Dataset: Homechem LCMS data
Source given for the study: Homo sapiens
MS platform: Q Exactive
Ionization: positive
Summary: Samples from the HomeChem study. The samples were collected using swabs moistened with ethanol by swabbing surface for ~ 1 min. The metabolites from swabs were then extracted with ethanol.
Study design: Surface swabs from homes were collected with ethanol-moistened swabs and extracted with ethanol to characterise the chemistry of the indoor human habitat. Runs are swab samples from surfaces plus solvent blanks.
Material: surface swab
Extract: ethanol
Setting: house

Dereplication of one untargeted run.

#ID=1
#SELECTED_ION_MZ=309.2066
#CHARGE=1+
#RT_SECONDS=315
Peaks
- mass=79.0544, intensity=22, label=C6H7+
- mass=81.0701, intensity=38, label=C6H9+
- mass=85.0648, intensity=26, label=C5H9O+
- mass=93.0699, intensity=48, label=C7H9+
- mass=95.0492, intensity=21, label=C6H7O+
- mass=95.0855, intensity=49, label=C7H11+
- mass=97.0648, intensity=21, label=C6H9O+
- mass=107.0490, intensity=29, label=C7H7O+
- mass=107.0855, intensity=45, label=C8H11+
- mass=109.1013, intensity=36, label=C8H13+
- mass=111.0441, intensity=27, label=C6H7O2+
- mass=119.0855, intensity=30, label=C9H11+
- mass=121.1010, intensity=29, label=C9H13+
- mass=123.0805, intensity=43, label=C8H11O+
- mass=125.0962, intensity=26, label=C8H13O+
- mass=133.1011, intensity=34, label=C10H13+
- mass=135.0804, intensity=26, label=C9H11O+
- mass=137.0961, intensity=33, label=C9H13O+
- mass=139.1117, intensity=36, label=C9H15O+
- mass=145.1010, intensity=22, label=C11H13+
- mass=149.0962, intensity=22, label=C10H13O+
- mass=151.1116, intensity=65, label=C10H15O+
- mass=179.1067, intensity=31, label=C11H15O2+
- mass=181.1228, intensity=21
- mass=193.1220, intensity=23
- mass=273.1848, intensity=40, label=C18H25O2+ (2 H2O lost)
- mass=291.1956, intensity=100, label=C18H27O3+ (H2O lost)
- mass=309.2068, intensity=42, label=C18H29O4+ (precursor)
Result: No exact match. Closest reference: FA 18:2;O3 ([M+H-2H2O]+ 293.2111), shifted by +15.9949 (+O). That gives C18H29O4+. The formula is firmer than the structure.

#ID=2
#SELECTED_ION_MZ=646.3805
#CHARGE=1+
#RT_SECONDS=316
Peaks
- mass=79.0543, intensity=21, label=C6H7+
- mass=81.0699, intensity=19, label=C6H9+
- mass=83.0493, intensity=21, label=C5H7O+
- mass=83.0856, intensity=20, label=C6H11+
- mass=91.0545, intensity=13, label=C7H7+
- mass=93.0699, intensity=20, label=C7H9+
- mass=95.0854, intensity=19, label=C7H11+
- mass=97.1012, intensity=69, label=C7H13+
- mass=105.0700, intensity=14, label=C8H9+
- mass=107.0854, intensity=34, label=C8H11+
- mass=109.1011, intensity=14, label=C8H13+
- mass=123.0803, intensity=14, label=C8H11O+
- mass=125.0960, intensity=100, label=C8H13O+
- mass=133.1010, intensity=32, label=C10H13+
- mass=135.0802, intensity=14, label=C9H11O+
- mass=143.1063, intensity=14, label=C8H15O2+
- mass=151.1119, intensity=16, label=C10H15O+
- mass=153.0910, intensity=18, label=C9H13O2+
- mass=161.0960, intensity=20, label=C11H13O+
- mass=189.1120, intensity=64, label=C9H17O4+
- mass=225.1118, intensity=15, label=C12H17O4+
- mass=227.1275, intensity=75, label=C12H19O4+
- mass=245.1388, intensity=16, label=C12H21O5+
- mass=369.2272, intensity=45, label=C20H33O6+
- mass=387.2379, intensity=33, label=C20H35O7+
- mass=441.2476, intensity=34, label=C23H37O8+
- mass=469.2424, intensity=38, label=C24H37O9+
- mass=611.3405, intensity=41, label=C32H51O11+ (H2O + NH3 lost)
Result: Composition C32H56NO12+; not identified further. Another ion of the same compound would help confirm this. Estimated probability 0.91.

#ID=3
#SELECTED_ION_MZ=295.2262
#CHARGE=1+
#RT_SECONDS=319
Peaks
- mass=79.0544, intensity=34, label=C6H7+
- mass=81.0700, intensity=68, label=C6H9+
- mass=83.0856, intensity=28, label=C6H11+
- mass=91.0542, intensity=26, label=C7H7+
- mass=93.0699, intensity=61, label=C7H9+
- mass=95.0491, intensity=24, label=C6H7O+
- mass=95.0855, intensity=58, label=C7H11+
- mass=97.0648, intensity=16, label=C6H9O+
- mass=97.1012, intensity=20, label=C7H13+
- mass=99.0804, intensity=17, label=C6H11O+
- mass=105.0698, intensity=30, label=C8H9+
- mass=107.0855, intensity=50, label=C8H11+
- mass=109.0648, intensity=16, label=C7H9O+
- mass=109.1012, intensity=33, label=C8H13+
- mass=119.0855, intensity=28, label=C9H11+
- mass=121.1011, intensity=38, label=C9H13+
- mass=123.0803, intensity=19, label=C8H11O+
- mass=125.0959, intensity=18, label=C8H13O+
- mass=133.1011, intensity=32, label=C10H13+
- mass=135.1166, intensity=28, label=C10H15+
- mass=147.1167, intensity=26, label=C11H15+
- mass=149.1324, intensity=16, label=C11H17+
- mass=151.1117, intensity=22, label=C10H15O+
- mass=161.1324, intensity=20, label=C12H17+
- mass=165.1273, intensity=17, label=C11H17O+
- mass=259.2059, intensity=16, label=C18H27O+ (2 H2O lost)
- mass=277.2159, intensity=100, label=C18H29O2+ (H2O lost)
- mass=295.2264, intensity=80, label=C18H31O3+ (precursor)
Result: Composition C18H31O3+; not identified further. Estimated probability 1.00.

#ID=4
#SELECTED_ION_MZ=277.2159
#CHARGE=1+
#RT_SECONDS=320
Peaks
- mass=79.0544, intensity=24, label=C6H7+
- mass=81.0700, intensity=30, label=C6H9+
- mass=83.0856, intensity=9, label=C6H11+
- mass=91.0542, intensity=13, label=C7H7+
- mass=93.0699, intensity=51, label=C7H9+
- mass=95.0491, intensity=8, label=C6H7O+
- mass=95.0855, intensity=26, label=C7H11+
- mass=105.0699, intensity=18, label=C8H9+
- mass=107.0855, intensity=37, label=C8H11+
- mass=109.1012, intensity=16, label=C8H13+
- mass=119.0855, intensity=20, label=C9H11+
- mass=121.1011, intensity=25, label=C9H13+
- mass=123.0803, intensity=8, label=C8H11O+
- mass=133.1010, intensity=20, label=C10H13+
- mass=135.1167, intensity=26, label=C10H15+
- mass=145.1010, intensity=10, label=C11H13+
- mass=147.1167, intensity=17, label=C11H15+
- mass=149.1325, intensity=19, label=C11H17+
- mass=159.1168, intensity=7, label=C12H15+
- mass=161.1324, intensity=13, label=C12H17+
- mass=163.1117, intensity=9, label=C11H15O+
- mass=163.1480, intensity=9, label=C12H19+
- mass=171.1165, intensity=7
- mass=175.1480, intensity=8, label=C13H19+
- mass=217.1947, intensity=7, label=C16H25+ (C2H4O2 lost)
- mass=241.1952, intensity=7, label=C18H25+ (2 H2O lost)
- mass=259.2056, intensity=14, label=C18H27O+ (H2O lost)
- mass=277.2161, intensity=100, label=C18H29O2+ (precursor)
Result: Composition C18H29O2+; not identified further. Estimated probability 1.00.

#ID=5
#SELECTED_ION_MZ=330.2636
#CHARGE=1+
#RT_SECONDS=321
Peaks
- mass=79.0544, intensity=21, label=C6H7+
- mass=81.0336, intensity=8, label=C5H5O+
- mass=81.0699, intensity=53, label=C6H9+
- mass=83.0856, intensity=23, label=C6H11+
- mass=91.0542, intensity=18, label=C7H7+
- mass=93.0698, intensity=32, label=C7H9+
- mass=95.0491, intensity=9, label=C6H7O+
- mass=95.0855, intensity=25, label=C7H11+
- mass=97.1010, intensity=12, label=C7H13+
- mass=105.0700, intensity=17, label=C8H9+
- mass=107.0853, intensity=24, label=C8H11+
- mass=109.1012, intensity=100, label=C8H13+
- mass=119.0856, intensity=23, label=C9H11+
- mass=121.1014, intensity=23, label=C9H13+
- mass=125.0959, intensity=11, label=C8H13O+
- mass=133.1010, intensity=13, label=C10H13+
- mass=135.1166, intensity=14, label=C10H15+
- mass=137.0961, intensity=14, label=C9H13O+
- mass=139.1118, intensity=17, label=C9H15O+
- mass=147.1168, intensity=13, label=C11H15+
- mass=149.1324, intensity=13, label=C11H17+
- mass=154.1223, intensity=10, label=C9H16NO+
- mass=155.1070, intensity=33, label=C9H15O2+
- mass=161.1325, intensity=13, label=C12H17+
- mass=172.1337, intensity=11, label=C9H18NO2+
- mass=173.1173, intensity=90, label=C9H17O3+
- mass=277.2158, intensity=21, label=C18H29O2+ (2 H2O + NH3 lost)
- mass=295.2270, intensity=20, label=C18H31O3+ (H2O + NH3 lost)
Result: Composition C18H36NO4+; not identified further. Estimated probability 1.00.

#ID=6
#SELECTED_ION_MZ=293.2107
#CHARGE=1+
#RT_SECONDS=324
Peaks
- mass=79.0544, intensity=8, label=C6H7+
- mass=81.0700, intensity=14, label=C6H9+
- mass=91.0542, intensity=7, label=C7H7+
- mass=93.0698, intensity=13, label=C7H9+
- mass=95.0491, intensity=27, label=C6H7O+
- mass=95.0855, intensity=19, label=C7H11+
- mass=99.0803, intensity=7, label=C6H11O+
- mass=105.0699, intensity=7, label=C8H9+
- mass=107.0855, intensity=13, label=C8H11+
- mass=109.0648, intensity=8, label=C7H9O+
- mass=109.1012, intensity=12, label=C8H13+
- mass=119.0854, intensity=10, label=C9H11+
- mass=121.1011, intensity=8, label=C9H13+
- mass=123.0804, intensity=10, label=C8H11O+
- mass=125.0961, intensity=6, label=C8H13O+
- mass=131.0854, intensity=6, label=C10H11+
- mass=133.1010, intensity=9, label=C10H13+
- mass=137.0961, intensity=10, label=C9H13O+
- mass=145.1012, intensity=9, label=C11H13+
- mass=149.0961, intensity=12, label=C10H13O+
- mass=151.1117, intensity=33, label=C10H15O+
- mass=159.1167, intensity=7, label=C12H15+
- mass=163.1117, intensity=13, label=C11H15O+
- mass=165.1273, intensity=8, label=C11H17O+
- mass=177.1273, intensity=8, label=C12H17O+
- mass=223.1328, intensity=7, label=C13H19O3+ (C5H10 lost)
- mass=275.2000, intensity=17, label=C18H27O2+ (H2O lost)
- mass=293.2108, intensity=100, label=C18H29O3+ (precursor)
Result: Composition C18H29O3+; not identified further. Estimated probability 1.00.

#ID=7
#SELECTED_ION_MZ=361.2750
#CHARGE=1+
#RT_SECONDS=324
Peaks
- mass=81.0700, intensity=42, label=C6H9+
- mass=85.0648, intensity=38, label=C5H9O+
- mass=93.0698, intensity=63, label=C7H9+
- mass=95.0855, intensity=89, label=C7H11+
- mass=99.0440, intensity=23, label=C5H7O2+
- mass=105.0698, intensity=31, label=C8H9+
- mass=107.0855, intensity=100, label=C8H11+
- mass=109.1011, intensity=57, label=C8H13+
- mass=111.1167, intensity=32, label=C8H15+
- mass=119.0854, intensity=34, label=C9H11+
- mass=121.1011, intensity=90, label=C9H13+
- mass=123.0803, intensity=40, label=C8H11O+
- mass=123.1167, intensity=24, label=C9H15+
- mass=125.0960, intensity=59, label=C8H13O+
- mass=131.0854, intensity=20, label=C10H11+
- mass=133.1011, intensity=36, label=C10H13+
- mass=135.1167, intensity=41, label=C10H15+
- mass=139.1117, intensity=27, label=C9H15O+
- mass=145.1011, intensity=29, label=C11H13+
- mass=147.1167, intensity=43, label=C11H15+
- mass=149.0962, intensity=28, label=C10H13O+
- mass=149.1325, intensity=80, label=C11H17+
- mass=159.1168, intensity=22, label=C12H15+
- mass=161.1325, intensity=23, label=C12H17+
- mass=173.1325, intensity=19, label=C13H17+
- mass=187.1479, intensity=19, label=C14H19+
- mass=189.1272, intensity=44, label=C13H17O+
- mass=203.1795, intensity=23, label=C15H23+
Result: Composition C23H37O3+; not identified further. Estimated probability 0.99.

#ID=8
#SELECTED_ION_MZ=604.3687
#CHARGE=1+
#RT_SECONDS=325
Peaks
- mass=79.0544, intensity=8, label=C6H7+
- mass=81.0700, intensity=17, label=C6H9+
- mass=83.0857, intensity=31, label=C6H11+
- mass=93.0699, intensity=15, label=C7H9+
- mass=95.0854, intensity=16, label=C7H11+
- mass=97.1011, intensity=42, label=C7H13+
- mass=107.0854, intensity=20, label=C8H11+
- mass=109.1011, intensity=31, label=C8H13+
- mass=111.0805, intensity=21, label=C7H11O+
- mass=123.1169, intensity=27, label=C9H15+
- mass=125.0960, intensity=55, label=C8H13O+
- mass=133.1013, intensity=14, label=C10H13+
- mass=153.0908, intensity=11, label=C9H13O2+
- mass=157.0859, intensity=14, label=C8H13O3+
- mass=171.1010, intensity=11, label=C9H15O3+
- mass=175.0963, intensity=28, label=C8H15O4+
- mass=187.1329, intensity=17, label=C10H19O3+
- mass=189.1120, intensity=50, label=C9H17O4+
- mass=213.1120, intensity=47, label=C11H17O4+
- mass=227.1277, intensity=100, label=C12H19O4+
- mass=245.1376, intensity=15, label=C12H21O5+
- mass=383.2055, intensity=34, label=C20H31O7+
- mass=397.2227, intensity=16, label=C21H33O7+
- mass=399.2380, intensity=43, label=C21H35O7+
- mass=401.2152, intensity=18
- mass=413.2532, intensity=24, label=C22H37O7+
- mass=415.2332, intensity=12, label=C21H35O8+
- mass=569.3318, intensity=51, label=C30H49O10+ (H2O + NH3 lost)
Result: Likely formula C30H50O11 ([M+NH4]+, ion C30H54NO11+). Likely class: Glycerolipids. Estimated probability 0.97.
